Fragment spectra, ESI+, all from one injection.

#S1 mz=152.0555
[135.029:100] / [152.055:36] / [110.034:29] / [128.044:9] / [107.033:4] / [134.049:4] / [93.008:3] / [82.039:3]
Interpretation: Ion formula C5H6N5O+; adduct and structure open. Class: Imidazopyrimidines. Estimated probability 1.00. RT = 0.4 min.
Peak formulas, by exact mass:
- 107.033 C4H3N4+
- 110.034 C4H4N3O+
- 135.029 C5H3N4O+
- 152.055 precursor

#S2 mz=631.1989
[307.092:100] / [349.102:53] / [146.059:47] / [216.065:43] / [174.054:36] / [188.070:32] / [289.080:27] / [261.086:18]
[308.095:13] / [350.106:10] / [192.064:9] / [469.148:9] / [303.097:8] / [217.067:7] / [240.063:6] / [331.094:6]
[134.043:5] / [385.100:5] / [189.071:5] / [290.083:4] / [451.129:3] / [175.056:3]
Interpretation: C26H35N2O16+; most likely C26H34N2O16 as [M+H]+. No structure assigned. Estimated probability 0.98. RT = 0.6 min.
Peak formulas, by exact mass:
- 134.043 C4H8NO4+
- 146.059 C9H8NO+
- 174.054 C10H8NO2+
- 188.070 C11H10NO2+
- 192.064 C10H10NO3+
- 216.065 C12H10NO3+
- 240.063 C14H10NO3+
- 307.092 C14H15N2O6+
Candidates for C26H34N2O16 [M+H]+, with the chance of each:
- O=C(O)CC(NC(=O)CC1C(=O)N(C2OC(CO)C(OC3OC(CO)C(O)C(O)C3O)C(O)C2O)c2ccccc21)C(=O)O (10%)
- O=C(O)CC(NC(=O)Cc1cn(C2OC(CO)C(O)C(O)C2OC2OC(CO)C(O)C(O)C2O)c2cccc(O)c12)C(=O)O (in silico) (3%)
- not listed (87%)

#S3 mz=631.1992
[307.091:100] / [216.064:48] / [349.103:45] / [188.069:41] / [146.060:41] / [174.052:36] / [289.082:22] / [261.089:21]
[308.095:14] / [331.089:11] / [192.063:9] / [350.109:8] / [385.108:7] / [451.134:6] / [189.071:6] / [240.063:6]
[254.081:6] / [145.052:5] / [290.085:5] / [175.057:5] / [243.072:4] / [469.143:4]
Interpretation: C26H35N2O16+; most likely C26H34N2O16 as [M+H]+. No structure assigned. Estimated probability 0.98. RT = 1.3 min.
Peak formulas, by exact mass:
- 146.060 C9H8NO+
- 174.052 C10H8NO2+
- 188.069 C11H10NO2+
- 192.063 C10H10NO3+
- 216.064 C12H10NO3+
- 240.063 C14H10NO3+
- 243.072 C13H11N2O3+
- 254.081 C15H12NO3+
- 307.091 C14H15N2O6+
- 331.089 C16H15N2O6+
Candidates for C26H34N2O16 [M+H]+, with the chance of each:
- O=C(O)CC(NC(=O)CC1C(=O)N(C2OC(CO)C(OC3OC(CO)C(O)C(O)C3O)C(O)C2O)c2ccccc21)C(=O)O (10%)
- O=C(O)CC(NC(=O)Cc1cn(C2OC(CO)C(O)C(O)C2OC2OC(CO)C(O)C(O)C2O)c2cccc(O)c12)C(=O)O (in silico) (3%)
- not listed (87%)

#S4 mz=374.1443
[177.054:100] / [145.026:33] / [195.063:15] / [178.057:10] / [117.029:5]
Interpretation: C16H24NO9+; most likely C16H20O9 as [M+NH4]+. No structure assigned. Estimated probability 1.00. RT = 2.0 min.
Peak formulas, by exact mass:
- 145.026 C9H5O2+
- 177.054 C10H9O3+
- 195.063 C10H11O4+
Candidates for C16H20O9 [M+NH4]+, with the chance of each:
- Feruloyl Hexoside, COc1cc(C=CC(=O)OC2OC(CO)C(O)C(O)C2O)ccc1O (30%)
- COc1cc(C=CC(=O)O)ccc1OC1OC(CO)C(O)C(O)C1O (19%)
- not listed (51%)

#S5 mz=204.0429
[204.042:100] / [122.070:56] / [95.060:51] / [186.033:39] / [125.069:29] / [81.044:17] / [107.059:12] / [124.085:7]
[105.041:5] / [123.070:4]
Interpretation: Ion formula C6H10N3O3S+; adduct and structure open. Estimated probability 0.99. RT = 3.0 min.
Peak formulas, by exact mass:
- 81.044 C4H5N2+
- 95.060 C5H7N2+
- 107.059 C6H7N2+
- 122.070 C6H8N3+
- 124.085 C6H10N3+
- 125.069 C6H9N2O+
- 186.033 C6H8N3O2S+
- 204.042 precursor

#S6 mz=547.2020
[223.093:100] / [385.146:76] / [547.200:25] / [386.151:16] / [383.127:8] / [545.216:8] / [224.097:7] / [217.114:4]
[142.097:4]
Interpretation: C22H36NaO14+; most likely C22H36O14 as [M+Na]+. No structure assigned. Estimated probability 0.98. RT = 3.4 min.
Peak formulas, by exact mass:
- 223.093 C10H16NaO4+
- 383.127 C16H24NaO9+
- 547.200 precursor

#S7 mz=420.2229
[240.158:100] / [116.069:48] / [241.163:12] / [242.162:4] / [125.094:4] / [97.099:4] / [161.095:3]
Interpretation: C19H34NO9+; most likely C19H33NO9 as [M+H]+. No structure assigned. Estimated probability 0.95. RT = 3.5 min.
Peak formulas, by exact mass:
- 116.069 C5H10NO2+
- 125.094 C8H13O+
- 240.158 C13H22NO3+

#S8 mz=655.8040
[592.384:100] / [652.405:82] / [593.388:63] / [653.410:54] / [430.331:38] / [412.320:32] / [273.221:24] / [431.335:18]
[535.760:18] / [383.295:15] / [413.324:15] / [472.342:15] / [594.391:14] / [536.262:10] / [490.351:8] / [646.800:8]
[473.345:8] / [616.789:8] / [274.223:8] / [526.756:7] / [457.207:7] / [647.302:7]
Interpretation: Not annotated. RT = 4.0 min

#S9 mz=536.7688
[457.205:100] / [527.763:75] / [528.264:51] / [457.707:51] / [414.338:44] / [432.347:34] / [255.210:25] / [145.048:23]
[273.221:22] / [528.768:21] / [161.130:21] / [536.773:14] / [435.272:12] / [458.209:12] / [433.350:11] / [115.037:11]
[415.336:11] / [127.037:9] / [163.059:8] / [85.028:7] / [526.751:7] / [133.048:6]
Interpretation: Unassigned. RT = 4.1 min

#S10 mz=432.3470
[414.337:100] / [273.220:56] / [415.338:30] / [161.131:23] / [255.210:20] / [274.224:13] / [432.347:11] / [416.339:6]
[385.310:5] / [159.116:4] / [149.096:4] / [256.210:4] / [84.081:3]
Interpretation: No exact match. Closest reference: 22,26-Imino-5alpha-cholestan-3beta,16beta-diol, CC1CCC(C(C)C2C(O)CC3C4CCC5CC(O)CCC5(C)C4CCC32C)NC1 ([M+H]+ 418.3680), shifted by +13.9793 (+O -H2). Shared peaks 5, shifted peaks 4. So [M+H]+ of C27H45NO3. The link is tentative. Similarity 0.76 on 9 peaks. Co-elutes with S9, which gives this ion as a fragment: possibly formed in the source. RT = 4.1 min.
Peak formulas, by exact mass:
- 159.116 C12H15+
- 161.131 C12H17+
- 255.210 C19H27+
- 273.220 C19H29O+
- 414.337 C27H44NO2+
- 432.347 precursor

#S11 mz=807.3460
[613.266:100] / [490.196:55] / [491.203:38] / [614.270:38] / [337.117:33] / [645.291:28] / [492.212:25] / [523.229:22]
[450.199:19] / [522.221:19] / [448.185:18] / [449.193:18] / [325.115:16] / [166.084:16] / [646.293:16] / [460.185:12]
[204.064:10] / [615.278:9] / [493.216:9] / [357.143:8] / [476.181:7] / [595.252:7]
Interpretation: C41H51N4O13+; most likely C41H50N4O13 as [M+H]+. No structure assigned. Class: Tetrapyrroles and derivatives. Estimated probability 0.95. RT = 4.8 min.
Peak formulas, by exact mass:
- 166.084 C9H12NO2+
- 204.064 C11H10NO3+
Candidates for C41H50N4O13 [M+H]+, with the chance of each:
- C=CC1=C(C)C(Cc2[nH]c(C3c4[nH]c(Cc5[nH]c(C=O)c(C)c5CCOC5OC(CO)C(O)C(O)C5O)c(C)c4C(=O)C3C(=O)OC)c(CCC(=O)O)c2C)NC1=O (50%)
- not listed (50%)

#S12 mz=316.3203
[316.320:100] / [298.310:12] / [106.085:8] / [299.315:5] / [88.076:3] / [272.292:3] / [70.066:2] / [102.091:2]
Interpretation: Ion formula C19H42NO2+; adduct and structure open. Estimated probability 1.00. RT = 6.8 min.
Peak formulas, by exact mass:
- 272.292 C17H38NO+
- 298.310 C19H40NO+
- 316.320 precursor

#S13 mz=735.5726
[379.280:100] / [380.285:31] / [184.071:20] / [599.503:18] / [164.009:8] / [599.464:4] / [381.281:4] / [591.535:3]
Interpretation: Ion formula C42H80NaO8+; adduct and structure open. Class: Glycerolipids. Estimated probability 0.95. RT = 8.7 min.
Peak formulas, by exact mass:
- 381.281 C19H41O7+
- 599.503 C39H67O4+

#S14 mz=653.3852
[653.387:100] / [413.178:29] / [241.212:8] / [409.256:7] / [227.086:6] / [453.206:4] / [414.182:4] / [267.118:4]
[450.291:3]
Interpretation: C33H58NaO11+; most likely C33H58O11 as [M+Na]+. No structure assigned. Class: Carboxylic acids and derivatives. Estimated probability 0.90. RT = 8.8 min.
Peak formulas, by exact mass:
- 241.212 C15H29O2+
- 453.206 C21H34NaO9+
- 653.387 precursor

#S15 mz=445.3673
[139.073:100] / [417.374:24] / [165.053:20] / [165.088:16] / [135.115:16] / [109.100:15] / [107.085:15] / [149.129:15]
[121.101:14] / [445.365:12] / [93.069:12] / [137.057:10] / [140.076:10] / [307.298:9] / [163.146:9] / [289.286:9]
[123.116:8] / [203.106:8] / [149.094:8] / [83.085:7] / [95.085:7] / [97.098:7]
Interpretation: Ion formula C29H49O3+; adduct and structure open. Estimated probability 0.98. RT = 10.6 min.
Peak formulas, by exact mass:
- 83.085 C6H11+
- 93.069 C7H9+
- 95.085 C7H11+
- 107.085 C8H11+
- 109.100 C8H13+
- 121.101 C9H13+
- 123.116 C9H15+
- 135.115 C10H15+
- 137.057 C8H9O2+
- 139.073 C8H11O2+
- 149.094 C10H13O+
- 149.129 C11H17+
- 163.146 C12H19+
- 165.053 C9H9O3+
- 165.088 C10H13O2+
- 203.106 C13H15O2+
- 289.286 C21H37+
- 307.298 C21H39O+
- 417.374 C28H49O2+
- 445.365 precursor
Candidates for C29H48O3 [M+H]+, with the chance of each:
- Cc1c(C)c2c(c(C=O)c1O)CCC(C)(CCCC(C)CCCC(C)CCCC(C)C)O2 (8%)
- CC(=CCC1=C(C)C(=O)C2(C)OC2(C)C1=O)CCCC(C)CCCC(C)CCCC(C)C (4%)
- not listed (88%)

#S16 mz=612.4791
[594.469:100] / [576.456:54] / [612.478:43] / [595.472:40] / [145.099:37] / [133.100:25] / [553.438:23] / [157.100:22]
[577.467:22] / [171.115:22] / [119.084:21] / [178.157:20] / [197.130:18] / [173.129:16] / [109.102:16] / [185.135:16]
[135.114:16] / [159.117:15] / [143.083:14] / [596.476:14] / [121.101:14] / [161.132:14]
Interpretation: Formula only (level 4): C35H65NO7, [M+H]+. RT = 11.9 min.
Peak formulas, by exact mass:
- 119.084 C9H11+
- 121.101 C9H13+
- 133.100 C10H13+
- 135.114 C10H15+
- 143.083 C11H11+
- 145.099 C11H13+
- 157.100 C12H13+
- 159.117 C12H15+
- 161.132 C12H17+
- 171.115 C13H15+
- 173.129 C13H17+
- 178.157 C12H20N+
- 197.130 C15H17+
- 553.438 C33H61O6+
- 576.456 C35H62NO5+
- 594.469 C35H64NO6+
- 612.478 precursor

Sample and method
Source given for the study: food metagenome
Instrument: maXis
Method: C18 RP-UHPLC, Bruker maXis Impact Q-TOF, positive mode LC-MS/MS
Extract: ethanol
Material: food and beverage
Dataset: Global Foodomics dataset 3500
Repository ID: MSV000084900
